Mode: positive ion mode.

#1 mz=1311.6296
69.0338 23 C4H5O+
85.0285 66 C4H5O2+
91.0390 13 C3H7O3+
95.0856 10 C7H11+
97.0285 100 C5H5O2+
99.0441 16 C5H7O2+
109.0286 39 C6H5O2+
109.1015 11 C8H13+
115.0392 10 C5H7O3+
127.0392 62 C6H7O3+
135.1170 13 C10H15+
141.0185 39 C6H5O4+
145.0497 93 C6H9O4+
163.0602 14 C6H11O5+
187.0602 16 C8H11O5+
205.0709 55 C8H13O6+
219.1745 11 C15H23O+
439.3578 15 C30H47O2+
-> C61H99O30+; most likely C61H98O30 as [M+H]+. No structure assigned. RT = 192 s

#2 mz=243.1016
64.9878 5
91.0543 9 C7H7+
100.1122 5
105.0701 7 C8H9+
107.0493 9 C7H7O+
119.0493 18 C8H7O+
121.0650 23 C8H9O+
129.0704 5 C10H9+
133.0650 20 C9H9O+
140.9150 4
147.0807 9 C10H11O+ loss of C5H4O2
149.0599 31 C9H9O2+ loss of C6H6O
150.9875 4
161.0966 6 C11H13O+ loss of C4H2O2
179.9077 6
226.1800 7
227.8947 6
243.1016 100 C15H15O3+ precursor
-> Composition C15H15O3+; not identified further. RT = 210 s

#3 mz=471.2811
70.0655 11 C4H8N+
86.0965 100 C5H12N+
91.8881 7
116.0708 21 C5H10NO2+
225.1234 25 C11H17N2O3+
243.1338 14 C11H19N2O4+
356.2182 5 C17H30N3O5+
-> C22H39N4O7+; most likely C22H38N4O7 as [M+H]+. No structure assigned. RT = 184 s

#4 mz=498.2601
70.0654 6 C4H8N+
72.0810 19 C4H10N+
86.0965 7 C5H12N+
116.0709 6 C5H10NO2+
145.0287 25 C9H5O2+
151.0395 9 C8H7O3+
171.1471 5
177.0549 100 C10H9O3+
178.0582 11
181.0504 6 C9H9O4+
233.1287 5 C13H17N2O2+
234.1124 55 C13H16NO3+
235.1161 9
305.1865 10 C17H25N2O3+
322.2125 36 C17H28N3O3+
498.2596 10 C27H36N3O6+ precursor
-> C27H36N3O6+; most likely C27H35N3O6 as [M+H]+. No structure assigned. Likely class: Cinnamic acids and derivatives. RT = 171 s.
Possible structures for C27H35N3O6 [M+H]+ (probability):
COc1cc(C=CC(=O)NCCCN(CCCCN)C(=O)C=Cc2ccc(O)c(OC)c2)ccc1O, p=0.29
Di-feruloyl-spermidine, COc1cc(C=CC(=O)NCCCCNCCCNC(=O)C=Cc2ccc(O)c(OC)c2)ccc1O, p=0.17
COc1cc(C=CC(=O)NCCCCN(CCCN)C(=O)C=Cc2ccc(O)c(OC)c2)ccc1O, p=0.05
not listed, p=0.49

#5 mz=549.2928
86.0965 27 C5H12N+
100.0757 29 C5H10NO+
116.0707 66 C5H10NO2+
120.0810 33 C8H10N+
122.1365 8
126.0218 9
146.0814 100 C6H12NO3+
147.0850 9
173.0925 11 C7H13N2O3+
177.0550 9 C10H9O3+
181.0499 12 C9H9O4+
181.9036 8
190.1279 9
259.1651 60 C12H23N2O4+
263.1388 39 C14H19N2O3+
269.9713 8
287.1599 25 C13H23N2O5+
456.7175 8
-> C27H41N4O8+; most likely C27H40N4O8 as [M+H]+. No structure assigned. Likely class: Carboxylic acids and derivatives. RT = 176 s

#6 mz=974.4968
69.0339 15 C4H5O+
71.0494 43 C4H7O+
83.0493 14 C5H7O+
85.0285 100 C4H5O2+
97.0285 30 C5H5O2+
111.0441 22 C6H7O2+
115.0394 19 C5H7O3+
129.0549 26 C6H9O3+
141.0187 15 C6H5O4+
147.0656 9 C6H11O4+
175.1486 8 C13H19+
177.1641 9 C13H21+
187.1488 10 C14H19+
189.1641 10 C14H21+
201.1642 12 C15H21+
203.1798 18 C15H23+
225.0759 7 C11H13O5+
457.3306 14 C29H45O4+
-> C47H76NO20+; most likely C47H72O20 as [M+NH4]+. No structure assigned. RT = 221 s.
Possible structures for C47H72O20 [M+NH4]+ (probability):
CC1OC(OC2C(OC(=O)C34CCC(C)(C)CC3C3=CCC5C6(C)CC(O)C(OC7OC(C(=O)O)C(O)C(O)C7O)C(C)(C(=O)O)C6CCC5(C)C3(C)CC4)OCC(O)C2O)C(O)C(O)C1O, p=0.19
not listed, p=0.81

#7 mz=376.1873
72.0811 8 C4H10N+
74.9252 5
91.8894 7
120.0810 100 C8H10N+
121.0844 8
141.1025 16 C7H13N2O+
147.0810 6 C10H11O+
157.0337 5
166.0864 39 C9H12NO2+
169.0969 26 C8H13N2O2+
181.8322 6
185.8581 6
211.1081 53 C10H15N2O3+
216.9404 6
255.1122 7 C15H15N2O2+
297.1819 6
301.1187 10 C16H17N2O4+ loss of C3H9NO
337.7802 6
-> C19H26N3O5+; most likely C19H25N3O5 as [M+H]+. No structure assigned. Likely class: Carboxylic acids and derivatives. RT = 191 s.
Possible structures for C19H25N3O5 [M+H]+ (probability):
CC(C)CC1NC(=O)C(CC(=O)NC(Cc2ccccc2)C(=O)O)NC1=O (in silico), p=0.22
not listed, p=0.78

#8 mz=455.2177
82.9808 4
86.0965 4 C5H12N+
91.8883 4
145.0286 21 C9H5O2+
177.0548 100 C10H9O3+
178.0582 10
178.2168 4
257.9870 4
279.1704 31 C15H23N2O3+
294.0468 4
332.2856 4
349.1663 5 C19H25O6+
-> C25H31N2O6+; most likely C25H30N2O6 as [M+H]+. No structure assigned. Likely class: Cinnamic acids and derivatives. RT = 211 s.
Possible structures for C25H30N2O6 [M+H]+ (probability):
COc1cc(C=CC(=O)NCCCCCNC(=O)C=Cc2ccc(O)c(OC)c2)ccc1O (in silico), p=0.21
not listed, p=0.79

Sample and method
Sample origin: Mus musculus
MS platform: Q Exactive
Preparation in this study: Feces (50 mg) homogenized in PBS, extracted with 70% methanol overnight at 4 C, supernatant dried under nitrogen; analysed by LC-MS/MS on a Q Exactive.
This injection: treatment: mono-colonized with Escherichia coli; material: feces
Dataset: Mono-Colonized GF Reporter Mice
Accession: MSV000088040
